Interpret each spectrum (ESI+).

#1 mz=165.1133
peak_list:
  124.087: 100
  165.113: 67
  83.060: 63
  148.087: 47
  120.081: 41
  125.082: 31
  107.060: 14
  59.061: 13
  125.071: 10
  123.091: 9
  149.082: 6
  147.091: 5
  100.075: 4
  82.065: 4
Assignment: Ion formula C8H13N4+; adduct and structure open. (p = 1.00). It comes off at 8.8 min.
Peaks:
  165.113 C8H13N4+ precursor
  149.082 C7H9N4+ (loss of CH4)
  148.087 C8H10N3+ (loss of NH3)
  125.082 C5H9N4+ (loss of C3H4)
  124.087 C6H10N3+ (loss of C2H3N)
  123.091 C7H11N2+ (loss of CH2N2)
  107.060 C6H7N2+ (loss of C2H6N2)
  83.060 C4H7N2+ (loss of C4H6N2)
  82.065 C5H8N+ (loss of C3H5N3)
  59.061 C2H7N2+

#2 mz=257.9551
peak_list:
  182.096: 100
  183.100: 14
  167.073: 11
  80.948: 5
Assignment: Unassigned. It comes off at 9.1 min.

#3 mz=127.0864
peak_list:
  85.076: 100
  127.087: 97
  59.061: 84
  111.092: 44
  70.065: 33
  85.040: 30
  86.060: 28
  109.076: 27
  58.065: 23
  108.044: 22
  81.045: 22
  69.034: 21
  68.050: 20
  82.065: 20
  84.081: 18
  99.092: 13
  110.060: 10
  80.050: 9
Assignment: Ion formula C6H11N2O+; adduct and structure open. (p = 1.00). It comes off at 9.2 min.
Peaks:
  127.087 C6H11N2O+ precursor
  110.060 C6H8NO+ (loss of NH3)
  109.076 C6H9N2+ (loss of H2O)
  99.092 C5H11N2+ (loss of CO)
  86.060 C4H8NO+ (loss of C2H3N)
  85.076 C4H9N2+ (loss of C2H2O)
  85.040 C3H5N2O+ (loss of C3H6)
  84.081 C5H10N+ (loss of HNCO)
  82.065 C5H8N+ (loss of CH3NO)
  81.045 C4H5N2+ (loss of C2H6O)
  80.050 C5H6N+ (loss of CH5NO)
  70.065 C4H8N+ (loss of C2H3NO)
  69.034 C4H5O+ (loss of C2H6N2)
  68.050 C4H6N+ (loss of C2H5NO)
  59.061 C2H7N2+ (loss of C4H4O)
  58.065 C3H8N+ (loss of C3H3NO)

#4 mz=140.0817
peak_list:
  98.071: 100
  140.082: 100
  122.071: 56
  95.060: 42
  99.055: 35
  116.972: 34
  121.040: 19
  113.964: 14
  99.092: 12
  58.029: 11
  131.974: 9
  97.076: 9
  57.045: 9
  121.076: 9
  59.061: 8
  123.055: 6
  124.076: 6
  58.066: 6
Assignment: Ion formula C6H10N3O+; adduct and structure open. (p = 1.00). It comes off at 9.2 min.
Peaks:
  140.082 C6H10N3O+ precursor
  123.055 C6H7N2O+ (loss of NH3)
  122.071 C6H8N3+ (loss of H2O)
  99.055 C4H7N2O+ (loss of C2H3N)
  98.071 C4H8N3+ (loss of C2H2O)
  97.076 C5H9N2+ (loss of HNCO)
  95.060 C5H7N2+ (loss of CH3NO)
  59.061 C2H7N2+ (loss of C4H3NO)
  58.066 C3H8N+ (loss of C3H2N2O)
  58.029 C2H4NO+ (loss of C4H6N2)
  57.045 C2H5N2+ (loss of C4H5NO)

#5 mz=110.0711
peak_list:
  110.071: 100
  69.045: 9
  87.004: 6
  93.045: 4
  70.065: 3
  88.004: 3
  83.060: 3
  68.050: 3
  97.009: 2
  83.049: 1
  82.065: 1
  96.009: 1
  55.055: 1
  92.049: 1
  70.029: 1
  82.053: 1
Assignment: Ion formula C5H8N3+; adduct and structure open. (p = 1.00). It comes off at 9.4 min.
Peaks:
  110.071 C5H8N3+ precursor
  93.045 C5H5N2+ (loss of NH3)
  83.060 C4H7N2+ (loss of HCN)
  70.065 C4H8N+ (loss of CN2)
  69.045 C3H5N2+ (loss of C2H3N)
  68.050 C4H6N+ (loss of CH2N2)
  55.055 C4H7+ (loss of CHN3)

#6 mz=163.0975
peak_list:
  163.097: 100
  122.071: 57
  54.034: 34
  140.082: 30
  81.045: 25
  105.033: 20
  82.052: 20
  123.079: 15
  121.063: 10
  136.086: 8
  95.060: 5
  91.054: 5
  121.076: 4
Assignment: Ion formula C8H11N4+; adduct and structure open. (p = 1.00). It comes off at 9.4 min.
Peaks:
  163.097 C8H11N4+ precursor
  136.086 C7H10N3+ (loss of HCN)
  123.079 C6H9N3+•
  122.071 C6H8N3+ (loss of C2H3N)
  121.076 C7H9N2+ (loss of CH2N2)
  121.063 C6H7N3+•
  95.060 C5H7N2+ (loss of C3H4N2)
  81.045 C4H5N2+ (loss of C4H6N2)
  54.034 C3H4N+

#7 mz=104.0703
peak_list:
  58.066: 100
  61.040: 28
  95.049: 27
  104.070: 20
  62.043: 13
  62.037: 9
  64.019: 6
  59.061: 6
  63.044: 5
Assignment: C4H10NO2+; most likely C4H9NO2 as [M+H]+. No structure assigned. Class: Carboxylic acids and derivatives. (p = 0.99). It comes off at 9.4 min.
Peaks:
  104.070 C4H10NO2+ precursor
  58.066 C3H8N+ (loss of CH2O2)
Chance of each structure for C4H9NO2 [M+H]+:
  2-aminobutyric acid, CCC(N)C(=O)O 0.43
  Dimethylglycine, CN(C)CC(=O)O 0.08
  not listed 0.49

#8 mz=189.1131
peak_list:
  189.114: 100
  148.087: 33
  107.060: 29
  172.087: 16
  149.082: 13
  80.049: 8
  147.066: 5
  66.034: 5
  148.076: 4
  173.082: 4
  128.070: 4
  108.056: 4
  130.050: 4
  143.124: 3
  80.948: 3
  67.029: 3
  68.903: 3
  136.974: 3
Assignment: Ion formula C10H13N4+; adduct and structure open. (p = 1.00). It comes off at 9.5 min.
Peaks:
  189.114 C10H13N4+ precursor
  173.082 C9H9N4+ (loss of CH4)
  172.087 C10H10N3+ (loss of NH3)
  149.082 C7H9N4+ (loss of C3H4)
  148.087 C8H10N3+ (loss of C2H3N)
  147.066 C7H7N4+ (loss of C3H6)
  108.056 C5H6N3+ (loss of C5H7N)
  107.060 C6H7N2+ (loss of C4H6N2)
  80.049 C5H6N+
  67.029 C3H3N2+
  66.034 C4H4N+

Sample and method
Source: Homo sapiens
MS platform: Q Exactive
Method: C18 RP-UHPLC, positive mode, Q Exactive
Material: urine
Clinical group: type 1 diabetes, overweight
Data set: IIN - Seed Urine Data
